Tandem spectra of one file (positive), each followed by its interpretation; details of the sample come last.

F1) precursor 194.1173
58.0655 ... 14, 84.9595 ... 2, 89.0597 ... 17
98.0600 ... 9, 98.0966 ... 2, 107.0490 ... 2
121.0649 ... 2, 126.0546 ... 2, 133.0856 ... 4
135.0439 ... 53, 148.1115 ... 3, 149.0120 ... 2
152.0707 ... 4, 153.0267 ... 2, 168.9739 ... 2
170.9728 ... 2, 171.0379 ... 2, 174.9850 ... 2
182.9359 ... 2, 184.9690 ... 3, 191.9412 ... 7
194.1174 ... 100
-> The ion is C11H16NO2+. Elutes at 0.1 min.
Chance of each structure for C11H16NO2 [M]+: C[N+](C)(C)CC(=O)c1ccc(O)cc1 (in silico) (6%); (4-carboxyphenyl)methyl-trimethylazanium, C[N+](C)(C)Cc1ccc(C(=O)O)cc1 (4%); something else (90%)
Annotated peaks: 58.0655: C3H8N+; 98.0600: C5H8NO+; 107.0490: C7H7O+; 135.0439: C8H7O2+; 148.1115: C10H14N+; 152.0707: C8H10NO2+; 194.1174: C11H16NO2+ precursor

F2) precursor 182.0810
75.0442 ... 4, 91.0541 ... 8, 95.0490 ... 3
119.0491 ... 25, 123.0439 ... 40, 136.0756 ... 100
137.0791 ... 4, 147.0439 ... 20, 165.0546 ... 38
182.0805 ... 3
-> Level 2: Tyrosine | C9H11NO3 | [M+H]+ | NC(Cc1ccc(O)cc1)C(=O)O. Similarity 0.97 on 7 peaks. Elutes at 0.3 min.
Annotated peaks: 91.0541: C7H7+; 95.0490: C6H7O+; 119.0491: C8H7O+; 123.0439: C7H7O2+; 136.0756: C8H10NO+; 147.0439: C9H7O2+; 165.0546: C9H9O3+; 182.0805: C9H12NO3+ precursor

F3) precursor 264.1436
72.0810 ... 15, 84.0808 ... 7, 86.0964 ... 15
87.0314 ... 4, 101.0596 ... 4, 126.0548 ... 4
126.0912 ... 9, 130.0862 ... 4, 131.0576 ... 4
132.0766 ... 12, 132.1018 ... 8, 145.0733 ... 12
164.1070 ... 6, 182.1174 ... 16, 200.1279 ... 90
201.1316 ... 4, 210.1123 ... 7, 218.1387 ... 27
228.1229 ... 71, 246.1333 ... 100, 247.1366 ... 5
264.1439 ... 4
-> C11H22NO6+; most likely C11H21NO6 as [M+H]+. No structure assigned. Class: Carboxylic acids and derivatives. Elutes at 0.3 min.
Chance of each structure for C11H21NO6 [M+H]+: CC(C)CC(NCC(=O)C(O)C(O)CO)C(=O)O (19%); CC(C)CC(NCC1(O)OCC(O)C1O)C(=O)O (in silico) (11%); CCC(C)C(NCC(=O)C(O)C(O)CO)C(=O)O (4%); something else (66%)
Annotated peaks: 72.0810: C4H10N+; 84.0808: C5H10N+; 86.0964: C5H12N+; 101.0596: C5H9O2+; 126.0548: C6H8NO2+; 126.0912: C7H12NO+; 130.0862: C6H12NO2+; 132.1018: C6H14NO2+; 164.1070: C10H14NO+; 182.1174: C10H16NO2+; 200.1279: C10H18NO3+; 210.1123: C11H16NO3+; 218.1387: C10H20NO4+; 228.1229: C11H18NO4+; 246.1333: C11H20NO5+; 264.1439: C11H22NO6+ precursor

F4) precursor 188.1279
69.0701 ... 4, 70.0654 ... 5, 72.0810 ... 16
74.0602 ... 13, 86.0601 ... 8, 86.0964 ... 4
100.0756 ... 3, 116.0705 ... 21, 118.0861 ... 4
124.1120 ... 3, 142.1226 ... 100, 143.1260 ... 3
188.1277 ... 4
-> The ion is C9H18NO3+. Elutes at 0.3 min.
Annotated peaks: 69.0701: C5H9+; 70.0654: C4H8N+; 72.0810: C4H10N+; 74.0602: C3H8NO+; 86.0601: C4H8NO+; 86.0964: C5H12N+; 116.0705: C5H10NO2+; 142.1226: C8H16NO+; 188.1277: C9H18NO3+ precursor

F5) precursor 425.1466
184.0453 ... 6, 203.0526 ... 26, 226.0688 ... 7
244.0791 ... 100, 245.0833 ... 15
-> No confident match or formula. Elutes at 0.3 min.

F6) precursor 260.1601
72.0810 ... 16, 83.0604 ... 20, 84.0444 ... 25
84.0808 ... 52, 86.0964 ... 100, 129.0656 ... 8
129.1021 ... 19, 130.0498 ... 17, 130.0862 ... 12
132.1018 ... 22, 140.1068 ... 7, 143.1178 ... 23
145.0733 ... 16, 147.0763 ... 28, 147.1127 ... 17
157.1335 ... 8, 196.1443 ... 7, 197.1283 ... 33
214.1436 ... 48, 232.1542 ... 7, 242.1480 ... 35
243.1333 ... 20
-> C11H22N3O4+; most likely C11H21N3O4 as [M+H]+. No structure assigned. Class: Carboxylic acids and derivatives. Elutes at 0.4 min.
Annotated peaks: 72.0810: C4H10N+; 83.0604: C4H7N2+; 84.0444: C4H6NO+; 84.0808: C5H10N+; 86.0964: C5H12N+; 129.0656: C5H9N2O2+; 129.1021: C6H13N2O+; 130.0498: C5H8NO3+; 130.0862: C6H12NO2+; 132.1018: C6H14NO2+; 140.1068: C8H14NO+; 143.1178: C7H15N2O+; 147.0763: C5H11N2O3+; 147.1127: C6H15N2O2+; 157.1335: C8H17N2O+; 196.1443: C10H18N3O+; 197.1283: C10H17N2O2+; 243.1333: C11H19N2O4+

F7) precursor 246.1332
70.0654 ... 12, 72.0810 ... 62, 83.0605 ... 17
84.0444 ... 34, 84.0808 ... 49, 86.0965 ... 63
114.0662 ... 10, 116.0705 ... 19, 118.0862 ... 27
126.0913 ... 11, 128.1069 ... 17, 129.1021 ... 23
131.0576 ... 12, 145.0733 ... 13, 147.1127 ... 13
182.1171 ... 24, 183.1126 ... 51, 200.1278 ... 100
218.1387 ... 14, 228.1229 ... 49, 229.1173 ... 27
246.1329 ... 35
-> The ion is C11H20NO5+. Class: Carboxylic acids and derivatives. Elutes at 0.4 min.
Annotated peaks: 70.0654: C4H8N+; 72.0810: C4H10N+; 84.0444: C4H6NO+; 84.0808: C5H10N+; 86.0965: C5H12N+; 116.0705: C5H10NO2+; 118.0862: C5H12NO2+; 126.0913: C7H12NO+; 128.1069: C7H14NO+; 182.1171: C10H16NO2+; 200.1278: C10H18NO3+; 218.1387: C10H20NO4+; 228.1229: C11H18NO4+; 246.1329: C11H20NO5+ precursor

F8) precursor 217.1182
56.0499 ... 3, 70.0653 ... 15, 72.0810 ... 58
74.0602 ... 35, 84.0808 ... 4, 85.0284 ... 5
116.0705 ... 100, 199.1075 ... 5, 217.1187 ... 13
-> C9H17N2O4+; most likely C9H16N2O4 as [M+H]+. No structure assigned. Elutes at 0.4 min.
Chance of each structure for C9H16N2O4 [M+H]+: H-thr-pro-oh, CC(O)C(N)C(=O)N1CCCC1C(=O)O (30%); something else (70%)
Annotated peaks: 70.0653: C4H8N+; 72.0810: C4H10N+; 74.0602: C3H8NO+; 84.0808: C5H10N+; 85.0284: C4H5O2+; 116.0705: C5H10NO2+; 199.1075: C9H15N2O3+; 217.1187: C9H17N2O4+ precursor

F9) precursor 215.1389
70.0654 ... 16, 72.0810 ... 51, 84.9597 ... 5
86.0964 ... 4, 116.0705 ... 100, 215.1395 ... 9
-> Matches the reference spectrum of Valylproline. Formula C10H18N2O3, ion [M+H]+, structure O=C(C(N)C(C)C)N1CCCC1C(=O)O. Class: Organic acids and derivatives / Carboxylic acids and derivatives. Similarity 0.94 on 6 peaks. Elutes at 0.4 min.
Annotated peaks: 70.0654: C4H8N+ pyrrolinium (proline/pyrrolidine immonium); 72.0810: C4H10N+ valine immonium; 86.0964: C5H12N+; 116.0705: C5H10NO2+ from *N1CCCC1C(=O)O; 215.1395: C10H19N2O3+ precursor

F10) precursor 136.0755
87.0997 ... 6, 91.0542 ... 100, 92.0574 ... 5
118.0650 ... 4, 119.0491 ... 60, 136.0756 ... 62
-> The ion is C8H10NO+. Elutes at 0.4 min.
Annotated peaks: 91.0542: C7H7+; 118.0650: C8H8N+; 119.0491: C8H7O+; 136.0756: C8H10NO+ precursor

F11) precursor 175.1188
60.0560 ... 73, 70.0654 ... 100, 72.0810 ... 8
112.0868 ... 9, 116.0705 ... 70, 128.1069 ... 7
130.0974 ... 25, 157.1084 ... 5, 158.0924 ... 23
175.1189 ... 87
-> Putatively Arginine (C6H14N4O2, [M+H]+): N=C(N)NCCCC(N)C(=O)O. Elutes at 0.3 min.
Annotated peaks: 70.0654: C4H8N+; 72.0810: C4H10N+; 112.0868: C5H10N3+; 116.0705: C5H10NO2+ from *CCCC(N)C(=O)O; 130.0974: C5H12N3O+; 157.1084: C6H13N4O+; 158.0924: C6H12N3O2+; 175.1189: C6H15N4O2+ precursor

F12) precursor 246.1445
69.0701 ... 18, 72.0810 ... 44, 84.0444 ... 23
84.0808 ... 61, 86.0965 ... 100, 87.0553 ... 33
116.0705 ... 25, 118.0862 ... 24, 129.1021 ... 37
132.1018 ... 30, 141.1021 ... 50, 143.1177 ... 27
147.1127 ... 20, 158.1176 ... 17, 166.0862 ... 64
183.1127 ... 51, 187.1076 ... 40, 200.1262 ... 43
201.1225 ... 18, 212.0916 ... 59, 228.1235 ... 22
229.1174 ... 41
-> C10H20N3O4+; most likely C10H19N3O4 as [M+H]+. No structure assigned. Class: Carboxylic acids and derivatives. Elutes at 0.4 min.
Annotated peaks: 69.0701: C5H9+; 72.0810: C4H10N+; 84.0444: C4H6NO+; 84.0808: C5H10N+; 86.0965: C5H12N+; 87.0553: C3H7N2O+; 116.0705: C5H10NO2+; 118.0862: C5H12NO2+; 129.1021: C6H13N2O+; 132.1018: C6H14NO2+; 141.1021: C7H13N2O+; 143.1177: C7H15N2O+; 147.1127: C6H15N2O2+; 158.1176: C8H16NO2+; 166.0862: C9H12NO2+; 183.1127: C9H15N2O2+; 187.1076: C8H15N2O3+; 201.1225: C9H17N2O3+; 229.1174: C10H17N2O4+

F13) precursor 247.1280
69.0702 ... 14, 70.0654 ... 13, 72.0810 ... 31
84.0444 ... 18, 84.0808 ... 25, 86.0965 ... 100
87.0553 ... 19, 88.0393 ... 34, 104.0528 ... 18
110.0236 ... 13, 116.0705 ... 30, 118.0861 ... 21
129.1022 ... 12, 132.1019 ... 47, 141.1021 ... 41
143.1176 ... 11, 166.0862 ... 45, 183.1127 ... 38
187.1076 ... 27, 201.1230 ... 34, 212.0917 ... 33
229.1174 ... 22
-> Formula C10H18N2O5, ion [M+H]+. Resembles aspartylleucine (CC(C)CC(NC(=O)C(N)CC(=O)O)C(=O)O) but not peak for peak; possibly an isomer. Elutes at 0.4 min.
Annotated peaks: 69.0702: C5H9+; 70.0654: C4H8N+; 72.0810: C4H10N+; 84.0444: C4H6NO+; 84.0808: C5H10N+; 86.0965: C5H12N+; 87.0553: C3H7N2O+; 88.0393: C3H6NO2+; 110.0236: C5H4NO2+; 116.0705: C5H10NO2+; 129.1022: C6H13N2O+; 132.1019: C6H14NO2+; 141.1021: C7H13N2O+; 143.1176: C7H15N2O+; 166.0862: C9H12NO2+; 183.1127: C9H15N2O2+; 187.1076: C8H15N2O3+; 201.1230: C9H17N2O3+; 212.0917: C10H14NO4+; 229.1174: C10H17N2O4+

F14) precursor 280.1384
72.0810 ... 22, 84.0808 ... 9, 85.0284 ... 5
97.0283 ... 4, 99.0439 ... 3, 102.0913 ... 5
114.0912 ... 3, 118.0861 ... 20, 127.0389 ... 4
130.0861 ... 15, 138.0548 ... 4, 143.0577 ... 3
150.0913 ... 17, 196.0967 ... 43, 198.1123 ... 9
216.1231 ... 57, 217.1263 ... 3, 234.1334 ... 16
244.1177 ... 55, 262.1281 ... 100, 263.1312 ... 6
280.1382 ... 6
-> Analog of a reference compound (CC(C)(C)C(N)C(=O)OCC(=O)C(O)C(O)C(O)CO); mass difference -14.0157, -CH2. That gives C11H21NO7 ([M+H]+). Suggests one CH2 fewer (demethylated form or lower homolog). Treat the relationship as a lead only. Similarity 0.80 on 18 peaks. Elutes at 0.3 min.
Annotated peaks: 72.0810: C4H10N+; 84.0808: C5H10N+; 85.0284: C4H5O2+; 97.0283: C5H5O2+; 102.0913: C5H12NO+; 114.0912: C6H12NO+; 118.0861: C5H12NO2+; 130.0861: C6H12NO2+; 150.0913: C9H12NO+; 196.0967: C10H14NO3+; 198.1123: C10H16NO3+; 216.1231: C10H18NO4+; 234.1334: C10H20NO5+; 244.1177: C11H18NO5+; 262.1281: C11H20NO6+; 280.1382: C11H22NO7+ precursor

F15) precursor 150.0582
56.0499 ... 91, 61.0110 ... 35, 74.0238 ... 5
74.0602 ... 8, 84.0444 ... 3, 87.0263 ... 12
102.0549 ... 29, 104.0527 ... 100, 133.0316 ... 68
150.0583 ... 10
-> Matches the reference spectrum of Methionine. Formula C5H11NO2S, ion [M+H]+, structure CSCCC(N)C(=O)O. Elutes at 0.3 min.
Annotated peaks: 56.0499: C3H6N+; 61.0110: C2H5S+; 74.0238: C2H4NO2+; 74.0602: C3H8NO+; 84.0444: C4H6NO+; 87.0263: C4H7S+; 102.0549: C4H8NO2+; 104.0527: C4H10NS+; 133.0316: C5H9O2S+; 150.0583: C5H12NO2S+ precursor

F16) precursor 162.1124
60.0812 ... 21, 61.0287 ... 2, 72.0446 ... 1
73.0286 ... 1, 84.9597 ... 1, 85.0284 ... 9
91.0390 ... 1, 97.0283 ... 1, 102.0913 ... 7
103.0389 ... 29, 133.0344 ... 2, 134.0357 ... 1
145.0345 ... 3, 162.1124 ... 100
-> The ion is C7H16NO3+. Elutes at 0.3 min.
Annotated peaks: 60.0812: C3H10N+; 61.0287: C2H5O2+; 85.0284: C4H5O2+; 102.0913: C5H12NO+; 103.0389: C4H7O3+; 162.1124: C7H16NO3+ precursor

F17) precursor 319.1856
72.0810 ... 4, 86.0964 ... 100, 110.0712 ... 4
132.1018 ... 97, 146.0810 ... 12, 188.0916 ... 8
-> C14H27N2O6+; most likely C14H26N2O6 as [M+H]+. No structure assigned. Class: Carboxylic acids and derivatives. Elutes at 0.4 min.
Annotated peaks: 72.0810: C4H10N+; 86.0964: C5H12N+; 132.1018: C6H14NO2+; 146.0810: C6H12NO3+; 188.0916: C8H14NO4+

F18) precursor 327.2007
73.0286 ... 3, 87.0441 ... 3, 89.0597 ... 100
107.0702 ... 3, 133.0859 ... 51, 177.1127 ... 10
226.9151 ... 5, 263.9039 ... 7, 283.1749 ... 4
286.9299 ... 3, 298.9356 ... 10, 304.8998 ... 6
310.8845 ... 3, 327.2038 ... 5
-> [M+H]+ of C14H30O8: heptaethylene glycol, OCCOCCOCCOCCOCCOCCOCCO. Elutes at 0.2 min.
Chance of each structure for C14H30O8 [M+H]+: heptaethylene glycol, OCCOCCOCCOCCOCCOCCOCCO (96%); something else (4%)
Annotated peaks: 89.0597: C4H9O2+ from *CCOCCO; 177.1127: C8H17O4+ from *CCOCCOCCOCCO; 283.1749: C12H27O7+; 327.2038: C14H31O8+ precursor

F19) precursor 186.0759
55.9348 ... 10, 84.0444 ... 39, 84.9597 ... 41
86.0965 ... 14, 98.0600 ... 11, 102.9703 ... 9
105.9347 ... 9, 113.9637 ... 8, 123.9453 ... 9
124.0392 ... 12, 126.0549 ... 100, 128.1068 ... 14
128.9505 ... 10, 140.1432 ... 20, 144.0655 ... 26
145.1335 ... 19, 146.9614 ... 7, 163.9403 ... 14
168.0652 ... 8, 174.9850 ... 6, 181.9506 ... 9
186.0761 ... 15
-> The ion is C8H12NO4+. Elutes at 0.1 min.
Chance of each structure for C8H13NO5 [M+H-H2O]+: CC(=O)NC1C2OCC(O2)C(O)C1O (17%); something else (83%)
Annotated peaks: 84.0444: C4H6NO+; 86.0965: C5H12N+; 98.0600: C5H8NO+; 124.0392: C6H6NO2+; 126.0549: C6H8NO2+; 144.0655: C6H10NO3+; 168.0652: C8H10NO3+; 186.0761: C8H12NO4+ precursor

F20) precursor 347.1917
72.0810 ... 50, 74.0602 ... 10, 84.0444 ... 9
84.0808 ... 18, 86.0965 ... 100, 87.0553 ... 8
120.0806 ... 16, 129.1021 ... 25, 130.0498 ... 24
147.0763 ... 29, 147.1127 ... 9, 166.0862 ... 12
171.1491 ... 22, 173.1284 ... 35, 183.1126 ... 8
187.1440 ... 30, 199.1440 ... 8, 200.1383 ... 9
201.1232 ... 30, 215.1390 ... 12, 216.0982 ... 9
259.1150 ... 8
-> C14H27N4O6+; most likely C14H26N4O6 as [M+H]+. No structure assigned. Elutes at 0.4 min.
Annotated peaks: 72.0810: C4H10N+; 74.0602: C3H8NO+; 84.0444: C4H6NO+; 84.0808: C5H10N+; 86.0965: C5H12N+; 87.0553: C3H7N2O+; 120.0806: C8H10N+; 129.1021: C6H13N2O+; 130.0498: C5H8NO3+; 147.0763: C5H11N2O3+; 147.1127: C6H15N2O2+; 166.0862: C9H12NO2+; 171.1491: C9H19N2O+; 173.1284: C8H17N2O2+; 183.1126: C9H15N2O2+; 187.1440: C9H19N2O2+; 199.1440: C10H19N2O2+; 200.1383: C9H18N3O2+; 201.1232: C9H17N2O3+; 215.1390: C10H19N2O3+; 216.0982: C8H14N3O4+

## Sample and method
Species: Homo sapiens
MS platform: Q Exactive
Study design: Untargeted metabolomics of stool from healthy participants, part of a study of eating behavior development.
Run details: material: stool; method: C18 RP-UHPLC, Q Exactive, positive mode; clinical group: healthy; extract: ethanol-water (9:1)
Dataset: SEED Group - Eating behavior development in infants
